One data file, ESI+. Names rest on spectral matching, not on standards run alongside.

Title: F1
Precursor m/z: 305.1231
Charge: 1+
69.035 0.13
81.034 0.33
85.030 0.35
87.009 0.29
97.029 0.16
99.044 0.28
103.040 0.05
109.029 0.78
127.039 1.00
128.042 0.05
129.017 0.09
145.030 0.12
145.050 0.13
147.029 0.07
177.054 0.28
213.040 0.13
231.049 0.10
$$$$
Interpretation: Ion formula C13H21O8+; adduct and structure open. Estimated probability 0.99. Eluted at 194 s.
Peak assignments: 81.034 C5H5O+; 97.029 C5H5O2+; 99.044 C5H7O2+; 109.029 C6H5O2+ (loss of C7H16O6); 127.039 C6H7O3+ (loss of C7H14O5); 145.050 C6H9O4+ (loss of C7H12O4); 147.029 C5H7O5+ (loss of C8H14O3); 177.054 C10H9O3+ (loss of C3H12O5); 231.049 C9H11O7+ (loss of C4H10O)

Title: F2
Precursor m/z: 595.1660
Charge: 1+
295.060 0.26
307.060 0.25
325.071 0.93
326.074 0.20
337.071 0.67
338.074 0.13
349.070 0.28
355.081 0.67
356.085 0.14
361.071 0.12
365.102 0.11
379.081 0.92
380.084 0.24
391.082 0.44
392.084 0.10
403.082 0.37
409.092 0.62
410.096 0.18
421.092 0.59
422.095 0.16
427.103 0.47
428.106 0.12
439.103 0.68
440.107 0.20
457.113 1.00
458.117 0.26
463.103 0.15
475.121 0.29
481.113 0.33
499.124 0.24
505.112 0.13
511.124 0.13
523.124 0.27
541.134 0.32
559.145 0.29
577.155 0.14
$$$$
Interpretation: [M+H]+ of Vicenin 2 (C27H30O15); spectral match. O=c1cc(-c2ccc(O)cc2)oc2c(C3OC(CO)C(O)C(O)C3O)c(O)c(C3OC(CO)C(O)C(O)C3O)c(O)c12 Alternative with the same formula: 5,7-dihydroxy-3-(4-hydroxyphenyl)-6,8-bis[3,4,5-trihydroxy-6-(hydroxymethyl)oxan-2-yl]chromen-4-one (O=c1c(-c2ccc(O)cc2)coc2c(C3OC(CO)C(O)C(O)C3O)c(O)c(C3OC(CO)C(O)C(O)C3O)c(O)c12). Class: Phenylpropanoids and polyketides / Flavonoids. Eluted at 200 s.
Peak assignments: 295.060 C17H11O5+; 307.060 C18H11O5+; 325.071 C18H13O6+; 337.071 C19H13O6+; 355.081 C19H15O7+; 365.102 C21H17O6+; 427.103 C22H19O9+ (loss of C5H12O6); 457.113 C23H21O10+ (loss of C4H10O5); 463.103 C25H19O9+ (loss of C2H12O6); 481.113 C25H21O10+ (loss of C2H10O5); 499.124 C25H23O11+ (loss of C2H8O4); 511.124 C26H23O11+ (loss of CH8O4); 523.124 C27H23O11+ (loss of H8O4); 541.134 C27H25O12+ (loss of 3 H2O); 559.145 C27H27O13+ (loss of 2 H2O); 577.155 C27H29O14+ (loss of H2O)

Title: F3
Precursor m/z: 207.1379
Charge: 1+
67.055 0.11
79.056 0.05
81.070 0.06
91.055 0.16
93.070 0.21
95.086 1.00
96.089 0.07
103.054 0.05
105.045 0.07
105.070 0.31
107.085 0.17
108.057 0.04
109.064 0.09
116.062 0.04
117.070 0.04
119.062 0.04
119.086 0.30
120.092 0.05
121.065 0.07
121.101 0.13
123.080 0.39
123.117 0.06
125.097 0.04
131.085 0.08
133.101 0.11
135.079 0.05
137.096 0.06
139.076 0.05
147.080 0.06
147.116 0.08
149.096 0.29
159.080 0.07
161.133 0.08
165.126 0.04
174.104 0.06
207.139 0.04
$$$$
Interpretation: Ion formula C13H19O2+; adduct and structure open. Estimated probability 1.00. Eluted at 192 s.
Peak assignments: 81.070 C6H9+ (loss of C7H10O2); 93.070 C7H9+ (loss of C6H10O2); 95.086 C7H11+ (loss of C6H8O2); 103.054 C8H7+ (loss of C5H12O2); 105.070 C8H9+ (loss of C5H10O2); 107.085 C8H11+ (loss of C5H8O2); 109.064 C7H9O+ (loss of C6H10O); 119.086 C9H11+ (loss of C4H8O2); 121.065 C8H9O+ (loss of C5H10O); 121.101 C9H13+ (loss of C4H6O2); 123.080 C8H11O+ (loss of C5H8O); 123.117 C9H15+ (loss of C4H4O2); 131.085 C10H11+ (loss of C3H8O2); 133.101 C10H13+ (loss of C3H6O2); 137.096 C9H13O+ (loss of C4H6O); 139.076 C8H11O2+ (loss of C5H8); 147.080 C10H11O+ (loss of C3H8O); 147.116 C11H15+ (loss of C2H4O2); 149.096 C10H13O+ (loss of C3H6O); 159.080 C11H11O+ (loss of C2H8O); 161.133 C12H17+ (loss of CH2O2); 207.139 precursor

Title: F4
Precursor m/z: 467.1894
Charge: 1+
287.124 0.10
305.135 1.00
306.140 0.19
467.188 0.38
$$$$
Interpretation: Likely formula C21H32O10 ([M+Na]+, ion C21H32NaO10+). Estimated probability 0.98. Eluted at 90 s.
Peak assignments: 305.135 C15H22NaO5+ (loss of C6H10O5); 467.188 precursor

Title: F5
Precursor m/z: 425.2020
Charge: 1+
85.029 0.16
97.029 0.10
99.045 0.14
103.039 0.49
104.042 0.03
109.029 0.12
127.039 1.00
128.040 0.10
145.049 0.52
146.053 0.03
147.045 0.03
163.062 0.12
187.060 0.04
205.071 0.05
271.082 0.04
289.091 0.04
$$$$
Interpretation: Likely formula C18H32O11 ([M+H]+, ion C18H33O11+). Likely class: Saccharolipids. Estimated probability 0.94. Eluted at 197 s.
Peak assignments: 85.029 C4H5O2+; 97.029 C5H5O2+; 99.045 C5H7O2+; 103.039 C4H7O3+; 109.029 C6H5O2+; 127.039 C6H7O3+; 145.049 C6H9O4+; 187.060 C8H11O5+; 205.071 C8H13O6+

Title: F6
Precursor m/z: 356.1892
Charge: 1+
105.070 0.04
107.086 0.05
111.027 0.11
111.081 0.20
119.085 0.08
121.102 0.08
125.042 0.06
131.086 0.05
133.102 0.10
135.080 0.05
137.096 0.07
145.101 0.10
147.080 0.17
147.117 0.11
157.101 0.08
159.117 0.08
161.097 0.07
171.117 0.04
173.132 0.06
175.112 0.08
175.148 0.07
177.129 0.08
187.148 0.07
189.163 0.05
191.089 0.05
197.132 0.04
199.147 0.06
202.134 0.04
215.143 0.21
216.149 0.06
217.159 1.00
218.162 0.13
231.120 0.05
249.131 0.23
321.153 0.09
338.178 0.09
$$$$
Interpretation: Ion formula C18H30NO4S+; adduct and structure open. Estimated probability 0.93. Eluted at 218 s.
Peak assignments: 105.070 C8H9+; 107.086 C8H11+; 111.027 C6H7S+; 111.081 C7H11O+; 119.085 C9H11+; 121.102 C9H13+; 125.042 C7H9S+; 131.086 C10H11+; 133.102 C10H13+; 135.080 C9H11O+; 137.096 C9H13O+; 145.101 C11H13+; 147.080 C10H11O+; 147.117 C11H15+; 157.101 C12H13+ (loss of C6H17NO4S); 159.117 C12H15+ (loss of C6H15NO4S); 161.097 C11H13O+ (loss of C7H17NO3S); 171.117 C13H15+ (loss of C5H15NO4S); 173.132 C13H17+ (loss of C5H13NO4S); 175.112 C12H15O+ (loss of C6H15NO3S); 175.148 C13H19+ (loss of C5H11NO4S); 187.148 C14H19+ (loss of C4H11NO4S); 189.163 C14H21+ (loss of C4H9NO4S); 191.089 C12H15S+ (loss of C6H15NO4); 215.143 C15H19O+ (loss of C3H11NO3S); 217.159 C15H21O+ (loss of C3H9NO3S); 231.120 C15H19S+ (loss of C3H11NO4); 249.131 C15H21OS+ (loss of C3H9NO3); 321.153 C18H25O3S+ (loss of H2O + NH3); 338.178 C18H28NO3S+ (loss of H2O)

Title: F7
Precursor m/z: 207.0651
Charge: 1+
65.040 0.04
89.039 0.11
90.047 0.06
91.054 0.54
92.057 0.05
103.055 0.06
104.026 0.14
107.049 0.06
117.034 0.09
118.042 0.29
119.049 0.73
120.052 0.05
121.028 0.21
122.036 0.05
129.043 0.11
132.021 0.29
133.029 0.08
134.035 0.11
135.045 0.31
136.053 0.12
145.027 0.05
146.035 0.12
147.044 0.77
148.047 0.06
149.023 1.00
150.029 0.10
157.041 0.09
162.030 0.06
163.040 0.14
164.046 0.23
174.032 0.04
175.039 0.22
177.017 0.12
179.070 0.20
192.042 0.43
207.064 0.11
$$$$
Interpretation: Ion formula C11H11O4+; adduct and structure open. Likely class: Cinnamic acids and derivatives. Estimated probability 1.00. Eluted at 187 s.
Peak assignments: 89.039 C7H5+ (loss of C4H6O4); 91.054 C7H7+ (loss of C4H4O4); 103.055 C8H7+ (loss of C3H4O4); 104.026 C7H4O+•; 107.049 C7H7O+ (loss of C4H4O3); 117.034 C8H5O+ (loss of C3H6O3); 118.042 C8H6O+•; 119.049 C8H7O+ (loss of C3H4O3); 121.028 C7H5O2+ (loss of C4H6O2); 133.029 C8H5O2+ (loss of C3H6O2); 135.045 C8H7O2+ (loss of C3H4O2); 147.044 C9H7O2+ (loss of C2H4O2); 149.023 C8H5O3+ (loss of C3H6O); 163.040 C9H7O3+ (loss of C2H4O); 175.039 C10H7O3+ (loss of CH4O); 179.070 C10H11O3+ (loss of CO); 192.042 C10H8O4+•; 207.064 precursor

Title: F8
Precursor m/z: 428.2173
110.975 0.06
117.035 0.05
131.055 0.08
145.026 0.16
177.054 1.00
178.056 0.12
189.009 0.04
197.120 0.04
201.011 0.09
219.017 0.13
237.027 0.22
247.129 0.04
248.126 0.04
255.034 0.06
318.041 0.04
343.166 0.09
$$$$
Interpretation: No confident match or formula. Eluted at 109 s.

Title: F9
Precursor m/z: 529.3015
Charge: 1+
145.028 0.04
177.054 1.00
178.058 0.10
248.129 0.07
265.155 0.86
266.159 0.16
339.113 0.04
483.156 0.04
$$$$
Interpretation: Ion formula C28H41N4O6+; adduct and structure open. Estimated probability 0.99. Eluted at 115 s.
Peak assignments: 145.028 C9H5O2+; 177.054 C10H9O3+; 248.129 C14H18NO3+; 265.155 C14H21N2O3+

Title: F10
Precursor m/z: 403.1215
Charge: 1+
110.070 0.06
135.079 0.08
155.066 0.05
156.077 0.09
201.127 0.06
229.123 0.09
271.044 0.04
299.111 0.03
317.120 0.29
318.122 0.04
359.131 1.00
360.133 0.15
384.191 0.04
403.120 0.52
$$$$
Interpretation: Likely formula C15H24O11 ([M+Na]+, ion C15H24NaO11+). Estimated probability 0.91. Eluted at 203 s.
Peak assignments: 135.079 C7H12NaO+; 317.120 C12H22NaO8+ (loss of C3H2O3); 359.131 C14H24NaO9+ (loss of CO2); 403.120 precursor

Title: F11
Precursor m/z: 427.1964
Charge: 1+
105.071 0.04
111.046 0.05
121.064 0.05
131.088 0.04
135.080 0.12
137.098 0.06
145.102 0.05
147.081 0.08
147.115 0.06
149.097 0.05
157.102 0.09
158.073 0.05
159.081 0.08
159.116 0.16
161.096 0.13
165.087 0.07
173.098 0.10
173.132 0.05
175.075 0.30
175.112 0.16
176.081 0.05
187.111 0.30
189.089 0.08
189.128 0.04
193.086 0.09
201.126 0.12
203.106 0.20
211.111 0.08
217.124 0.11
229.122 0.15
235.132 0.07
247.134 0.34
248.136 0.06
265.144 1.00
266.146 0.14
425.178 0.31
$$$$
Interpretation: Likely formula C21H30O9 ([M+H]+, ion C21H31O9+). Estimated probability 0.93. Eluted at 92 s.
Peak assignments: 105.071 C8H9+; 121.064 C8H9O+; 135.080 C9H11O+; 145.102 C11H13+; 147.081 C10H11O+; 157.102 C12H13+; 159.081 C11H11O+; 159.116 C12H15+; 161.096 C11H13O+; 173.132 C13H17+; 175.075 C11H11O2+; 175.112 C12H15O+; 187.111 C13H15O+; 189.128 C13H17O+; 193.086 C11H13O3+; 203.106 C13H15O2+; 229.122 C15H17O2+ (loss of C6H14O7); 247.134 C15H19O3+ (loss of C6H12O6); 265.144 C15H21O4+ (loss of C6H10O5)

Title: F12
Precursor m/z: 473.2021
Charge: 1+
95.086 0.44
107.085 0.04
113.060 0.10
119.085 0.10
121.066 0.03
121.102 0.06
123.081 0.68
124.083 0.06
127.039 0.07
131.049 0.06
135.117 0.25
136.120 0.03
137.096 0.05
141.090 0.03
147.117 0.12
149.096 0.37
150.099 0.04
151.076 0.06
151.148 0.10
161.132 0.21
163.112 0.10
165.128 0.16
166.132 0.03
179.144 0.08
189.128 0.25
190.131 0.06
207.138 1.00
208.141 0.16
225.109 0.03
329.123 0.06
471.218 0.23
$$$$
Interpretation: Likely formula C22H32O11 ([M+H]+, ion C22H33O11+). Estimated probability 0.90. Eluted at 213 s.
Peak assignments: 95.086 C7H11+; 113.060 C6H9O2+; 119.085 C9H11+; 121.102 C9H13+; 123.081 C8H11O+; 127.039 C6H7O3+; 131.049 C9H7O+; 135.117 C10H15+; 137.096 C9H13O+; 147.117 C11H15+; 149.096 C10H13O+; 151.076 C9H11O2+; 151.148 C11H19+; 161.132 C12H17+; 163.112 C11H15O+; 165.128 C11H17O+; 179.144 C12H19O+; 189.128 C13H17O+; 207.138 C13H19O2+; 329.123 C15H21O8+ (loss of C7H12O3)

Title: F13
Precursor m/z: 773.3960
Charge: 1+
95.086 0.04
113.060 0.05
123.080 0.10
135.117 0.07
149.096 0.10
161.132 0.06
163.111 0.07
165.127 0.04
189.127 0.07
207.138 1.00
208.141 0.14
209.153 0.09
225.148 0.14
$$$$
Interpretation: Ion formula C38H61O16+; adduct and structure open. Estimated probability 0.98. Eluted at 192 s.
Peak assignments: 113.060 C6H9O2+; 123.080 C8H11O+; 135.117 C10H15+; 149.096 C10H13O+; 161.132 C12H17+; 163.111 C11H15O+; 189.127 C13H17O+; 207.138 C13H19O2+; 225.148 C13H21O3+
Possible structures for C19H30O8 [2M+H]+ (probability): CC1=C(C=CC(C)O)C(C)(C)CC(OC2OC(CO)C(O)C(O)C2O)C1=O (in silico), p=0.13; Apocynoside I, CC(O)C=CC1C(COC2OC(CO)C(O)C(O)C2O)=CC(=O)CC1(C)C, p=0.05; CC1=CC(=O)CC(C)(C)C1=CC(O)C(C)OC1OC(CO)C(O)C(O)C1O, p=0.04; CC1=C(C=CC(C)OC2OC(CO)C(O)C(O)C2O)C(C)(C)CC(O)C1=O, p=0.04; other, p=0.74

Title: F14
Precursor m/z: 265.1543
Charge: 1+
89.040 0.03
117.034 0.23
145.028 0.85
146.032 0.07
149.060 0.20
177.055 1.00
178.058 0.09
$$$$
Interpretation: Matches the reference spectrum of Feruloylputrescine. Formula C14H20N2O3, ion [M+H]+, structure COc1cc(C=CC(=O)NCCCCN)ccc1O. Eluted at 113 s.
Peak assignments: 89.040 C7H5+ (loss of C7H16N2O3); 117.034 C8H5O+ (loss of C6H16N2O2); 145.028 C9H5O2+ (loss of C5H16N2O); 149.060 C9H9O2+ (*C=Cc1ccc(O)c(OC)c1); 177.055 C10H9O3+ feruloyl acylium

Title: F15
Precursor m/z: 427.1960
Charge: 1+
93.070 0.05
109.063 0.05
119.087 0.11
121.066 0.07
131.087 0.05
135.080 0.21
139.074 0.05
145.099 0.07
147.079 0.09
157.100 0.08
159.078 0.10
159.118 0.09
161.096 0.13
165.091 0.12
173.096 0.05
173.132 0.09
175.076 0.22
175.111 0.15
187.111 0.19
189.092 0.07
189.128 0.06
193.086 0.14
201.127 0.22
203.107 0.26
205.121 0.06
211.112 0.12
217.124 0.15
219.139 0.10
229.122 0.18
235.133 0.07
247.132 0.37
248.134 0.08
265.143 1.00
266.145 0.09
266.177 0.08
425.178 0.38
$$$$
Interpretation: Likely formula C21H30O9 ([M+H]+, ion C21H31O9+). Estimated probability 0.93. Eluted at 94 s.
Peak assignments: 93.070 C7H9+; 121.066 C8H9O+; 135.080 C9H11O+; 159.118 C12H15+; 161.096 C11H13O+; 165.091 C10H13O2+; 173.096 C12H13O+; 173.132 C13H17+; 175.076 C11H11O2+; 175.111 C12H15O+; 189.128 C13H17O+; 193.086 C11H13O3+; 201.127 C14H17O+; 203.107 C13H15O2+; 211.112 C15H15O+; 219.139 C14H19O2+; 229.122 C15H17O2+ (loss of C6H14O7); 235.133 C14H19O3+ (loss of C7H12O6); 247.132 C15H19O3+ (loss of C6H12O6); 265.143 C15H21O4+ (loss of C6H10O5)

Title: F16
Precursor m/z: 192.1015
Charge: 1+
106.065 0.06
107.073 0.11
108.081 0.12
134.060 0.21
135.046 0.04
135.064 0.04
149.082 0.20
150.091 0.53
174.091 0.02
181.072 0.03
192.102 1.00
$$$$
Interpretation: Ion formula C11H14NO2+; adduct and structure open. Likely class: Pyridines and derivatives. Estimated probability 1.00. Eluted at 164 s.
Peak assignments: 106.065 C7H8N+ (loss of C4H6O2); 107.073 C7H9N+•; 108.081 C7H10N+ (loss of C4H4O2); 134.060 C8H8NO+ (loss of C3H6O); 150.091 C9H12NO+ (loss of C2H2O); 174.091 C11H12NO+ (loss of H2O); 192.102 precursor

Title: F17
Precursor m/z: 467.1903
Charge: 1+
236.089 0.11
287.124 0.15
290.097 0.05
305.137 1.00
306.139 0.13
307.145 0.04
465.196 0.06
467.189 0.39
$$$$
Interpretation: Likely formula C21H32O10 ([M+Na]+, ion C21H32NaO10+). Estimated probability 0.97. Eluted at 89 s.
Peak assignments: 305.137 C15H22NaO5+ (loss of C6H10O5); 467.189 precursor

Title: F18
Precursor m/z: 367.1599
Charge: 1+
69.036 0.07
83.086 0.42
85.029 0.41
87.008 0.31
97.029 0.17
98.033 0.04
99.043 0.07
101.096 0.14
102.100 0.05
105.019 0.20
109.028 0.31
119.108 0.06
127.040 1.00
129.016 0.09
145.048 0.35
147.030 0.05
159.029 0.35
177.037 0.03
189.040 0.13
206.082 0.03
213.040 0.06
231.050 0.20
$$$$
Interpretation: Likely formula C15H26O10 ([M+H]+, ion C15H27O10+). Likely class: Fatty Acyls. Estimated probability 1.00. Eluted at 166 s.
Peak assignments: 83.086 C6H11+; 85.029 C4H5O2+; 87.008 C3H3O3+; 97.029 C5H5O2+; 99.043 C5H7O2+; 101.096 C6H13O+; 105.019 C3H5O4+; 109.028 C6H5O2+; 127.040 C6H7O3+; 147.030 C5H7O5+; 159.029 C6H7O5+; 189.040 C7H9O6+ (loss of C8H18O4)

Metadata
Source given for the study: food metagenome
Mass spectrometer: maXis
Preparation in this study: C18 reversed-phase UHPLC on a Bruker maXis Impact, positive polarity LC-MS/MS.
Study design: A test dataset of diverse food samples (plant, meat, dairy, fish, processed foods) analysed by untargeted LC-MS/MS for a food ontology and metabolomics workshop. Each run is a different food item; no experimental intervention is designed.
Sample metadata: material: shishito pepper; method: maXis Impact C18 RP-UHPLC positive mode; setting: food
Project: GFOP CMI workshop test data
Tags: CMI workshop
